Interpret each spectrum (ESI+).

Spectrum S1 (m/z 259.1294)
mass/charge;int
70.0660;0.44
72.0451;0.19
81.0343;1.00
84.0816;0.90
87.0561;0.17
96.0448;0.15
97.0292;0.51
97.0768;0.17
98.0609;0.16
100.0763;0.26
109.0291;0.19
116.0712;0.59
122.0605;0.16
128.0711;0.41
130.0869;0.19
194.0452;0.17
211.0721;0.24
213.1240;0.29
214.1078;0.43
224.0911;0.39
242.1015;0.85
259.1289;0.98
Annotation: Composition C11H19N2O5+; not identified further. Confidence 1.00. Retention time: 0.8 min.
Chance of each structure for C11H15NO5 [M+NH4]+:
- O=C(O)CCCC(NCc1ccco1)C(=O)O 19%
- CC(=O)OC(C)C(NCc1ccco1)C(=O)O 3%
- other 78%
Fragment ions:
- 70.0660 C4H8N+
- 72.0451 C3H6NO+
- 81.0343 C5H5O+
- 84.0816 C5H10N+
- 87.0561 C3H7N2O+
- 96.0448 C5H6NO+
- 97.0292 C5H5O2+
- 97.0768 C5H9N2+
- 98.0609 C5H8NO+
- 100.0763 C5H10NO+
- 109.0291 C6H5O2+
- 116.0712 C5H10NO2+
- 122.0605 C7H8NO+
- 128.0711 C6H10NO2+
- 130.0869 C6H12NO2+
- 211.0721 C9H11N2O4+ (loss of C2H8O)
- 213.1240 C10H17N2O3+ (loss of CH2O2)
- 214.1078 C10H16NO4+ (loss of CH3NO)
- 259.1289 precursor

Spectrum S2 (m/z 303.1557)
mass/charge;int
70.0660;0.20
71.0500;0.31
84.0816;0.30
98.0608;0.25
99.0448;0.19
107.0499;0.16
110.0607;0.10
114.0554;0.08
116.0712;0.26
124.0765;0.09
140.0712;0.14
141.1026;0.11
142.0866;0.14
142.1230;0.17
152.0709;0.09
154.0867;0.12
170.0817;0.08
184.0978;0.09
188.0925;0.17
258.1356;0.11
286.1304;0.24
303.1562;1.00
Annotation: Likely formula C13H22N2O6 ([M+H]+, ion C13H23N2O6+). Confidence 0.84. Retention time: 0.8 min.
Fragment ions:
- 70.0660 C4H8N+
- 71.0500 C4H7O+
- 84.0816 C5H10N+
- 98.0608 C5H8NO+
- 99.0448 C5H7O2+
- 107.0499 C7H7O+
- 110.0607 C6H8NO+
- 114.0554 C5H8NO2+
- 116.0712 C5H10NO2+
- 124.0765 C7H10NO+
- 140.0712 C7H10NO2+
- 141.1026 C7H13N2O+
- 142.0866 C7H12NO2+
- 142.1230 C8H16NO+
- 152.0709 C8H10NO2+
- 154.0867 C8H12NO2+
- 170.0817 C8H12NO3+
- 184.0978 C9H14NO3+
- 188.0925 C8H14NO4+
- 258.1356 C12H20NO5+ (loss of CH3NO)
- 286.1304 C13H20NO6+ (loss of NH3)
- 303.1562 precursor

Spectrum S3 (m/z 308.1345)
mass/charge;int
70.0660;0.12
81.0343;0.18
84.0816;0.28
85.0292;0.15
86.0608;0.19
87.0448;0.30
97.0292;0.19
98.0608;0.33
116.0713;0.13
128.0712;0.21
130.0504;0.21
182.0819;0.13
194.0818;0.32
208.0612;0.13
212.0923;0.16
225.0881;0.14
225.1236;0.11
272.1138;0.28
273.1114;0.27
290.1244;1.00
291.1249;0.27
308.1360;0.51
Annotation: Tentative composition C12H22NO8+. Confidence 0.82. Retention time: 0.9 min.
Fragment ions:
- 70.0660 C4H8N+
- 81.0343 C5H5O+
- 84.0816 C5H10N+
- 85.0292 C4H5O2+
- 86.0608 C4H8NO+
- 87.0448 C4H7O2+
- 97.0292 C5H5O2+
- 98.0608 C5H8NO+
- 116.0713 C5H10NO2+
- 128.0712 C6H10NO2+
- 130.0504 C5H8NO3+
- 182.0819 C9H12NO3+
- 194.0818 C10H12NO3+
- 208.0612 C10H10NO4+
- 212.0923 C10H14NO4+ (loss of C2H8O4)
- 272.1138 C12H18NO6+ (loss of 2 H2O)
- 290.1244 C12H20NO7+ (loss of H2O)
- 308.1360 precursor

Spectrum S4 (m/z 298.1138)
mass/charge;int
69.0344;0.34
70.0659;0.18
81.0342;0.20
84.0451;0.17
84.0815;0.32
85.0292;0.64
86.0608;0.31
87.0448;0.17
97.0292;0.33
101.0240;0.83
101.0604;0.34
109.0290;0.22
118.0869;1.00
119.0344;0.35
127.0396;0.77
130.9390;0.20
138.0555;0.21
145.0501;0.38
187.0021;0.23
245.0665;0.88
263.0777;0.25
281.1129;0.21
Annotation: Composition C10H20NO9+; not identified further. Confidence 0.99. Retention time: 0.9 min.
Fragment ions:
- 69.0344 C4H5O+
- 81.0342 C5H5O+
- 85.0292 C4H5O2+
- 87.0448 C4H7O2+
- 97.0292 C5H5O2+
- 101.0240 C4H5O3+
- 101.0604 C5H9O2+
- 109.0290 C6H5O2+
- 119.0344 C4H7O4+
- 127.0396 C6H7O3+
- 145.0501 C6H9O4+
- 245.0665 C10H13O7+ (loss of 2 H2O + NH3)
- 263.0777 C10H15O8+ (loss of H2O + NH3)

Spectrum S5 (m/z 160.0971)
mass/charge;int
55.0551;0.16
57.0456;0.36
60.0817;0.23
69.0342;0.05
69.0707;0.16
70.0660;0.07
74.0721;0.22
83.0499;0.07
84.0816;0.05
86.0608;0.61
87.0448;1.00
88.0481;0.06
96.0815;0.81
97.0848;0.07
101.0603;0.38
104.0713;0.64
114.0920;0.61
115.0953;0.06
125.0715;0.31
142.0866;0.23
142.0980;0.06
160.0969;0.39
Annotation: Likely formula C7H13NO3 ([M+H]+, ion C7H14NO3+). Confidence 0.94. Retention time: 0.9 min.
Fragment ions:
- 55.0551 C4H7+
- 60.0817 C3H10N+
- 69.0342 C4H5O+ (loss of C3H9NO2)
- 69.0707 C5H9+ (loss of C2H5NO3)
- 70.0660 C4H8N+ (loss of C3H6O3)
- 83.0499 C5H7O+ (loss of C2H7NO2)
- 84.0816 C5H10N+ (loss of C2H4O3)
- 86.0608 C4H8NO+ (loss of C3H6O2)
- 87.0448 C4H7O2+ (loss of C3H7NO)
- 96.0815 C6H10N+ (loss of CH2O2 + H2O)
- 101.0603 C5H9O2+ (loss of C2H5NO)
- 104.0713 C4H10NO2+ (loss of C3H4O)
- 114.0920 C6H12NO+ (loss of CH2O2)
- 142.0866 C7H12NO2+ (loss of H2O)
- 160.0969 precursor

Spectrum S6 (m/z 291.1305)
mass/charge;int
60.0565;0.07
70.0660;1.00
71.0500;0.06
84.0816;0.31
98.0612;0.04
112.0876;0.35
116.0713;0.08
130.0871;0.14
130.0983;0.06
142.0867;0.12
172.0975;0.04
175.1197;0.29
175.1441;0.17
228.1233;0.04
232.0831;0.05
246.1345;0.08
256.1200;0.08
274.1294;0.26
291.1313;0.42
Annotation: Likely formula C10H18N4O6 ([M+H]+, ion C10H19N4O6+). Confidence 0.96. Retention time: 0.9 min.
Chance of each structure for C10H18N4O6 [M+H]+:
- Argininosuccinic acid, N=C(NCCCC(N)C(=O)O)NC(CC(=O)O)C(=O)O 16%
- N2-(3-Carboxy-2-hydroxy-1-oxopropyl)arginine, N=C(N)NCCCC(NC(=O)C(O)CC(=O)O)C(=O)O 8%
- N=C(N)NCCCC(NC(=O)CC(O)C(=O)O)C(=O)O 7%
- other 69%
Fragment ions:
- 70.0660 C4H8N+
- 71.0500 C4H7O+
- 84.0816 C5H10N+
- 98.0612 C5H8NO+
- 112.0876 C5H10N3+
- 116.0713 C5H10NO2+
- 130.0871 C6H12NO2+
- 130.0983 C5H12N3O+
- 142.0867 C7H12NO2+
- 172.0975 C8H14NO3+
- 175.1197 C6H15N4O2+
- 175.1441 C8H19N2O2+
- 232.0831 C9H14NO6+ (loss of CH5N3)
- 274.1294 C10H18N4O5+•
- 291.1313 precursor

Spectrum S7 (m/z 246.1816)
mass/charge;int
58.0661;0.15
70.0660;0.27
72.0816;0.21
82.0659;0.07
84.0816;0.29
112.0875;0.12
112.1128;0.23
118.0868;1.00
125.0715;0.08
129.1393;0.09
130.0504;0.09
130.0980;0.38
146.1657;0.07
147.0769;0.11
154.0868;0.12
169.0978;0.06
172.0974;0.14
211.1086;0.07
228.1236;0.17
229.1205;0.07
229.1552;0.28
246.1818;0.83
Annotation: Tentative composition C11H24N3O3+. Confidence 0.84. Retention time: 0.9 min.
Chance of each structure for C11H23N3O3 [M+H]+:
- N8-succinylspermidine, NCCCNCCCCNC(=O)CCC(=O)O 18%
- other 82%
Fragment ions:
- 58.0661 C3H8N+
- 70.0660 C4H8N+
- 72.0816 C4H10N+
- 82.0659 C5H8N+
- 84.0816 C5H10N+
- 112.0875 C5H10N3+
- 112.1128 C7H14N+
- 118.0868 C5H12NO2+
- 125.0715 C6H9N2O+
- 129.1393 C7H17N2+
- 130.0504 C5H8NO3+
- 130.0980 C5H12N3O+
- 146.1657 C7H20N3+
- 147.0769 C5H11N2O3+ (loss of C6H13N)
- 154.0868 C8H12NO2+ (loss of C3H12N2O)
- 169.0978 C8H13N2O2+ (loss of C3H11NO)
- 172.0974 C8H14NO3+ (loss of C3H10N2)
- 229.1552 C11H21N2O3+ (loss of NH3)
- 246.1818 precursor

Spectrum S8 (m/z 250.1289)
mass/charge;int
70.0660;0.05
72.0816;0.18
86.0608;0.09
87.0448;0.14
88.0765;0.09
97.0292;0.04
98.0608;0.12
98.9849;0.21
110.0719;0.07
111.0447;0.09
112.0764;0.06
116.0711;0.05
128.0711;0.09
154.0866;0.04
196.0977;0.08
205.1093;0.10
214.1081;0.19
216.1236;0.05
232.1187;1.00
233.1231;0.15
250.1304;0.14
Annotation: Likely formula C10H19NO6 ([M+H]+, ion C10H20NO6+). Confidence 0.89. Retention time: 0.9 min.
Fragment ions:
- 70.0660 C4H8N+
- 72.0816 C4H10N+
- 86.0608 C4H8NO+
- 87.0448 C4H7O2+
- 88.0765 C4H10NO+
- 97.0292 C5H5O2+
- 98.0608 C5H8NO+
- 111.0447 C6H7O2+
- 112.0764 C6H10NO+
- 116.0711 C5H10NO2+
- 128.0711 C6H10NO2+
- 154.0866 C8H12NO2+ (loss of C2H8O4)
- 196.0977 C10H14NO3+ (loss of 3 H2O)
- 214.1081 C10H16NO4+ (loss of 2 H2O)
- 232.1187 C10H18NO5+ (loss of H2O)
- 250.1304 precursor

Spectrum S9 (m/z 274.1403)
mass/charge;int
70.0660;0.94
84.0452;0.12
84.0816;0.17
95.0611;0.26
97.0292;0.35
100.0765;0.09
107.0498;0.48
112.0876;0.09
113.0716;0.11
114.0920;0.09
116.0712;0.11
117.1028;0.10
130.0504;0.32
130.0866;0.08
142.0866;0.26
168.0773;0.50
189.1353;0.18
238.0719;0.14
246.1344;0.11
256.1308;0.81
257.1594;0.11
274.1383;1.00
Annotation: Unknown. Retention time: 0.9 min.

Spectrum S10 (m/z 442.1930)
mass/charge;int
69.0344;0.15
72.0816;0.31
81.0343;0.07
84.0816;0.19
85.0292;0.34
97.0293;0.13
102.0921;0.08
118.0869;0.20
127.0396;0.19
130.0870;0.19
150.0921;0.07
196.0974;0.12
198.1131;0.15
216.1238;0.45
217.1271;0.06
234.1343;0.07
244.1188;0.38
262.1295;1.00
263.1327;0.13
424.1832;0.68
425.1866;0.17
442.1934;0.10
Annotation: Composition C17H32NO12+; not identified further. Confidence 1.00. Retention time: 1.0 min.
Fragment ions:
- 69.0344 C4H5O+
- 72.0816 C4H10N+
- 81.0343 C5H5O+
- 84.0816 C5H10N+
- 85.0292 C4H5O2+
- 97.0293 C5H5O2+
- 102.0921 C5H12NO+
- 118.0869 C5H12NO2+
- 127.0396 C6H7O3+
- 130.0870 C6H12NO2+
- 150.0921 C9H12NO+
- 196.0974 C10H14NO3+
- 198.1131 C10H16NO3+
- 216.1238 C10H18NO4+
- 234.1343 C10H20NO5+
- 244.1188 C11H18NO5+
- 262.1295 C11H20NO6+
- 424.1832 C17H30NO11+ (loss of H2O)
- 442.1934 precursor

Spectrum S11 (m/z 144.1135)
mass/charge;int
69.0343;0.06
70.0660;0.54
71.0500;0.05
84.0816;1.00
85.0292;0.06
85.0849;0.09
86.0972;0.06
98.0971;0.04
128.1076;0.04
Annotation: Likely formula C6H13N3O ([M+H]+, ion C6H14N3O+). Confidence 0.77. Retention time: 1.0 min.
Fragment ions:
- 69.0343 C4H5O+ (loss of C2H9N3)
- 70.0660 C4H8N+ (loss of C2H6N2O)
- 71.0500 C4H7O+ (loss of C2H7N3)
- 84.0816 C5H10N+ (loss of CH4N2O)
- 86.0972 C5H12N+ (loss of CH2N2O)

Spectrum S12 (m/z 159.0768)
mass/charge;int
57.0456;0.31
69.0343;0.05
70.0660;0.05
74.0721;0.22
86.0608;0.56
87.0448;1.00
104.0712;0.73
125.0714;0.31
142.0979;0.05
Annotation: Composition C6H11N2O3+; not identified further. Confidence 0.98. Retention time: 1.0 min.
Fragment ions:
- 57.0456 C2H5N2+
- 69.0343 C4H5O+ (loss of C2H6N2O2)
- 70.0660 C4H8N+ (loss of C2H3NO3)
- 86.0608 C4H8NO+ (loss of C2H3NO2)
- 87.0448 C4H7O2+ (loss of C2H4N2O)
- 104.0712 C4H10NO2+ (loss of C2HNO)

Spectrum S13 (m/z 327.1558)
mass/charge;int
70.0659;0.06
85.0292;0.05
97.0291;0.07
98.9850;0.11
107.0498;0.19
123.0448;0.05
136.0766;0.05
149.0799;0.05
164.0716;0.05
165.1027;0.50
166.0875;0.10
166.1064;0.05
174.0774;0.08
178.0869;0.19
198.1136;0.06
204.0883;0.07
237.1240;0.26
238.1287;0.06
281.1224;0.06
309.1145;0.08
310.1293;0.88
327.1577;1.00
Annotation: Composition C15H23N2O6+; not identified further. Confidence 0.96. Retention time: 1.0 min.
Fragment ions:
- 70.0659 C4H8N+
- 85.0292 C4H5O2+
- 97.0291 C5H5O2+
- 107.0498 C7H7O+
- 123.0448 C7H7O2+
- 136.0766 C8H10NO+
- 164.0716 C9H10NO2+
- 165.1027 C9H13N2O+
- 166.0875 C9H12NO2+
- 174.0774 C7H12NO4+
- 178.0869 C10H12NO2+
- 198.1136 C10H16NO3+
- 204.0883 C8H14NO5+
- 237.1240 C12H17N2O3+ (loss of C3H6O3)
- 310.1293 C15H20NO6+ (loss of NH3)
- 327.1577 precursor

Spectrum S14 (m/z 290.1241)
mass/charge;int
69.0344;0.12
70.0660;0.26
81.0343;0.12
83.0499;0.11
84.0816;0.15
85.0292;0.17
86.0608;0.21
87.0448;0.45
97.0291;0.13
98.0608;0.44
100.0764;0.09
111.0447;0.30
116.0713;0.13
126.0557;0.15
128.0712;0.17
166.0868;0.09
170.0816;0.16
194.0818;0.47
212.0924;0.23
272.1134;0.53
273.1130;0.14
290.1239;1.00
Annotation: Composition C12H20NO7+; not identified further. Confidence 1.00. Retention time: 1.0 min.
Fragment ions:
- 69.0344 C4H5O+
- 70.0660 C4H8N+
- 81.0343 C5H5O+
- 83.0499 C5H7O+
- 84.0816 C5H10N+
- 85.0292 C4H5O2+
- 86.0608 C4H8NO+
- 87.0448 C4H7O2+
- 97.0291 C5H5O2+
- 98.0608 C5H8NO+
- 100.0764 C5H10NO+
- 111.0447 C6H7O2+
- 116.0713 C5H10NO2+
- 126.0557 C6H8NO2+
- 128.0712 C6H10NO2+
- 166.0868 C9H12NO2+
- 170.0816 C8H12NO3+
- 194.0818 C10H12NO3+ (loss of C2H8O4)
- 212.0924 C10H14NO4+ (loss of C2H6O3)
- 272.1134 C12H18NO6+ (loss of H2O)
- 290.1239 precursor

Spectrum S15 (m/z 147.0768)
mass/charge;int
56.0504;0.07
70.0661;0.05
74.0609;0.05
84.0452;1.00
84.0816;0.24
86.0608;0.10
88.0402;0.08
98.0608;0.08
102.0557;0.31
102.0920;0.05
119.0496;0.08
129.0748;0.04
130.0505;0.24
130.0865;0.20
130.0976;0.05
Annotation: Likely formula C5H10N2O3 ([M+H]+, ion C5H11N2O3+). Confidence 0.76. Retention time: 1.1 min.
Fragment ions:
- 56.0504 C3H6N+ (loss of C2H5NO3)
- 70.0661 C4H8N+ (loss of CH3NO3)
- 74.0609 C3H8NO+ (loss of C2H3NO2)
- 84.0452 C4H6NO+ (loss of CH5NO2)
- 86.0608 C4H8NO+ (loss of CH3NO2)
- 88.0402 C3H6NO2+ (loss of C2H5NO)
- 102.0557 C4H8NO2+ (loss of CH3NO)
- 130.0505 C5H8NO3+ (loss of NH3)

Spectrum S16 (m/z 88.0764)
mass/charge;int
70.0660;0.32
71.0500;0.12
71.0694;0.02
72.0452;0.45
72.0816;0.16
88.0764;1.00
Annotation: Composition C4H10NO+; not identified further. Confidence 0.91. Retention time: 1.1 min.
Chance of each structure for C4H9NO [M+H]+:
- Dimethylacetamide, CC(=O)N(C)C 14%
- Isobutyramide, CC(C)C(N)=O 13%
- 1-amino-2-methylcyclopropan-1-ol, CC1CC1(N)O 7%
- 2-amino-2-methylcyclopropan-1-ol, CC1(N)CC1O 5%
- Butyramide, CCCC(N)=O 3%
- other 58%
Fragment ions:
- 70.0660 C4H8N+ (loss of H2O)
- 71.0500 C4H7O+ (loss of NH3)
- 72.0452 C3H6NO+ (loss of CH4)
- 88.0764 precursor

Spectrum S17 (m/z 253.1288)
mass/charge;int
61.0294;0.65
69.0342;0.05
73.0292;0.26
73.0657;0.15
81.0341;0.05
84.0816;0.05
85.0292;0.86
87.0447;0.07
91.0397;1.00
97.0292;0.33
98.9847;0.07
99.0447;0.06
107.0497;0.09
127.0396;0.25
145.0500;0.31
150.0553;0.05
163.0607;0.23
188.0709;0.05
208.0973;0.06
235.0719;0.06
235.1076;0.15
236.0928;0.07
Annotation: Likely formula C10H20O7 ([M+H]+, ion C10H21O7+). Confidence 0.99. Retention time: 1.1 min.
Fragment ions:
- 61.0294 C2H5O2+
- 69.0342 C4H5O+
- 73.0292 C3H5O2+
- 73.0657 C4H9O+
- 81.0341 C5H5O+
- 85.0292 C4H5O2+
- 87.0447 C4H7O2+
- 91.0397 C3H7O3+
- 97.0292 C5H5O2+
- 99.0447 C5H7O2+
- 107.0497 C7H7O+
- 127.0396 C6H7O3+
- 163.0607 C6H11O5+ (loss of C4H10O2)

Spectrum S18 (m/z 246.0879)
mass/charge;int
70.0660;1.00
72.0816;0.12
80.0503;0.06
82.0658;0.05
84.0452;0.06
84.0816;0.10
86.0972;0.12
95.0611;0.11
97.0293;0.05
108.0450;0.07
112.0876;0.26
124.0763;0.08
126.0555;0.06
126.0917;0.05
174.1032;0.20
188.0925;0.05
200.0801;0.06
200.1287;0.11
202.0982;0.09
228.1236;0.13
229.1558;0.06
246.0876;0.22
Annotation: Tentative composition C12H12N3O3+. Confidence 0.88. Retention time: 1.1 min.
Fragment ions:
- 70.0660 C4H8N+
- 80.0503 C5H6N+
- 82.0658 C5H8N+
- 84.0452 C4H6NO+
- 95.0611 C5H7N2+
- 97.0293 C5H5O2+
- 108.0450 C6H6NO+
- 126.0555 C6H8NO2+
- 174.1032 C10H12N3+ (loss of C2O3)
- 202.0982 C11H12N3O+ (loss of CO2)
- 246.0876 precursor

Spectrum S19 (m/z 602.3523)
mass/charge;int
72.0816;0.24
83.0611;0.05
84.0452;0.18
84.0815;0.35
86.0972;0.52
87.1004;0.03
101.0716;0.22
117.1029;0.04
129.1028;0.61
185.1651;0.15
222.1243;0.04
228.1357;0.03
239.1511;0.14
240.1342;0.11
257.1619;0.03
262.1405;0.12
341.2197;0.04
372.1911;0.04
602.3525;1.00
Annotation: Likely formula C26H47N7O9 ([M+H]+, ion C26H48N7O9+). Class: Carboxylic acids and derivatives. Confidence 1.00. Retention time: 1.1 min.
Chance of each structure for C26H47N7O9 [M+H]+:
- CCC(C)C(N)C(=O)NC(C(=O)NC(CCC(N)=O)C(=O)NC(CCCCN)C(=O)NC(CC(=O)O)C(=O)O)C(C)C (in silico) 12%
- other 88%
Fragment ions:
- 72.0816 C4H10N+
- 83.0611 C4H7N2+
- 84.0452 C4H6NO+
- 84.0815 C5H10N+
- 86.0972 C5H12N+
- 101.0716 C4H9N2O+
- 117.1029 C5H13N2O+
- 129.1028 C6H13N2O+
- 185.1651 C10H21N2O+
- 222.1243 C11H16N3O2+
- 228.1357 C10H18N3O3+
- 240.1342 C9H16N6O2+•
- 257.1619 C11H21N4O3+
- 262.1405 C10H20N3O5+
- 602.3525 precursor

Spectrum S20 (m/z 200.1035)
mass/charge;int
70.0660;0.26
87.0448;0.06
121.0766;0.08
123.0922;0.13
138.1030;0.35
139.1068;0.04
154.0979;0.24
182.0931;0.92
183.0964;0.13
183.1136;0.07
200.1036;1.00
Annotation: Composition C8H14N3O3+; not identified further. Confidence 0.99. Retention time: 1.1 min.
Fragment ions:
- 70.0660 C4H8N+
- 87.0448 C4H7O2+
- 121.0766 C7H9N2+ (loss of CH5NO3)
- 123.0922 C7H11N2+ (loss of CH3NO3)
- 138.1030 C7H12N3+ (loss of CH2O3)
- 154.0979 C7H12N3O+ (loss of CH2O2)
- 182.0931 C8H12N3O2+ (loss of H2O)
- 200.1036 precursor

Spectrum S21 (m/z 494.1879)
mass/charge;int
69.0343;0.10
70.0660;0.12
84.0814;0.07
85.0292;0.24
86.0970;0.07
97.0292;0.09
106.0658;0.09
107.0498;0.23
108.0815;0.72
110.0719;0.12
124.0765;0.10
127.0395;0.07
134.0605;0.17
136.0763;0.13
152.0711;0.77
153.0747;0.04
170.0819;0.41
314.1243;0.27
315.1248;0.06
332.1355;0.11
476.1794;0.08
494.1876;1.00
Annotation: Composition C20H32NO13+; not identified further. Class: Pyridines and derivatives. Confidence 1.00. Retention time: 1.1 min.
Fragment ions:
- 69.0343 C4H5O+
- 70.0660 C4H8N+
- 84.0814 C5H10N+
- 85.0292 C4H5O2+
- 86.0970 C5H12N+
- 97.0292 C5H5O2+
- 106.0658 C7H8N+
- 107.0498 C7H7O+
- 108.0815 C7H10N+
- 124.0765 C7H10NO+
- 127.0395 C6H7O3+
- 134.0605 C8H8NO+
- 136.0763 C8H10NO+
- 152.0711 C8H10NO2+
- 170.0819 C8H12NO3+
- 314.1243 C14H20NO7+
- 332.1355 C14H22NO8+
- 476.1794 C20H30NO12+ (loss of H2O)
- 494.1876 precursor

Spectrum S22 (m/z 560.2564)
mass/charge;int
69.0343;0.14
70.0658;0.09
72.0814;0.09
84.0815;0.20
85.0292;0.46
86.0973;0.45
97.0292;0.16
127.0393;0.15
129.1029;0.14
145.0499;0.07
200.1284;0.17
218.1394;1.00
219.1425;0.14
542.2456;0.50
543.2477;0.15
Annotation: Likely formula C22H41NO15 ([M+H]+, ion C22H42NO15+). Confidence 0.98. Retention time: 1.1 min.
Fragment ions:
- 69.0343 C4H5O+
- 70.0658 C4H8N+
- 72.0814 C4H10N+
- 84.0815 C5H10N+
- 85.0292 C4H5O2+
- 86.0973 C5H12N+
- 97.0292 C5H5O2+
- 127.0393 C6H7O3+
- 145.0499 C6H9O4+
- 200.1284 C10H18NO3+
- 218.1394 C10H20NO4+

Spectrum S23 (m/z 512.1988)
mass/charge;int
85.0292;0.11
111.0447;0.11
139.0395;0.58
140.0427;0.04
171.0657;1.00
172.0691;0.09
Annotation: Likely formula C20H30O14 ([M+NH4]+, ion C20H34NO14+). Confidence 0.99. Retention time: 1.1 min.
Fragment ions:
- 85.0292 C4H5O2+
- 111.0447 C6H7O2+
- 139.0395 C7H7O3+
- 171.0657 C8H11O4+

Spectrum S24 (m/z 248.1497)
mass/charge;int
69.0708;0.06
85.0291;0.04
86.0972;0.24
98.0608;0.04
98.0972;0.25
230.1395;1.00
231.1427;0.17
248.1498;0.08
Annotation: Likely formula C11H21NO5 ([M+H]+, ion C11H22NO5+). Confidence 0.95. Retention time: 1.2 min.
Chance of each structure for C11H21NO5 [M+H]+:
- OCC1OC(O)(CN2CCCCC2)C(O)C1O 12%
- 2-(hydroxymethyl)-6-piperidin-1-yloxane-3,4,5-triol, OCC1OC(N2CCCCC2)C(O)C(O)C1O 5%
- other 83%
Fragment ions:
- 69.0708 C5H9+
- 85.0291 C4H5O2+
- 86.0972 C5H12N+
- 98.0608 C5H8NO+
- 98.0972 C6H12N+
- 230.1395 C11H20NO4+ (loss of H2O)
- 248.1498 precursor

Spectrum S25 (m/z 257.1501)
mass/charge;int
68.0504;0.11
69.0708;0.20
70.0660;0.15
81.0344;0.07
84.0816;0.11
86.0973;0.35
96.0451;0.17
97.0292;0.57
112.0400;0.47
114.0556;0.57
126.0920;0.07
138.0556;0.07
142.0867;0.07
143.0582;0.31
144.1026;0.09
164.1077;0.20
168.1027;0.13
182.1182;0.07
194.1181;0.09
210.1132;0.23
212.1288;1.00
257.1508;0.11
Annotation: Tentative composition C12H21N2O4+. Another ion of the same compound would help confirm this. Confidence 0.83. Retention time: 1.2 min.
Fragment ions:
- 68.0504 C4H6N+
- 69.0708 C5H9+
- 70.0660 C4H8N+
- 81.0344 C5H5O+
- 84.0816 C5H10N+
- 86.0973 C5H12N+
- 96.0451 C5H6NO+
- 97.0292 C5H5O2+
- 112.0400 C5H6NO2+
- 114.0556 C5H8NO2+
- 126.0920 C7H12NO+
- 138.0556 C7H8NO2+
- 142.0867 C7H12NO2+
- 144.1026 C7H14NO2+
- 164.1077 C10H14NO+ (loss of C2H7NO3)
- 168.1027 C9H14NO2+ (loss of C3H7NO2)
- 182.1182 C10H16NO2+ (loss of C2H5NO2)
- 194.1181 C11H16NO2+ (loss of CH5NO2)
- 210.1132 C11H16NO3+ (loss of CH5NO)
- 212.1288 C11H18NO3+ (loss of CH3NO)
- 257.1508 precursor

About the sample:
Species: Cyrtopodium glutiniferum
MS platform: Q Exactive Plus
Preparation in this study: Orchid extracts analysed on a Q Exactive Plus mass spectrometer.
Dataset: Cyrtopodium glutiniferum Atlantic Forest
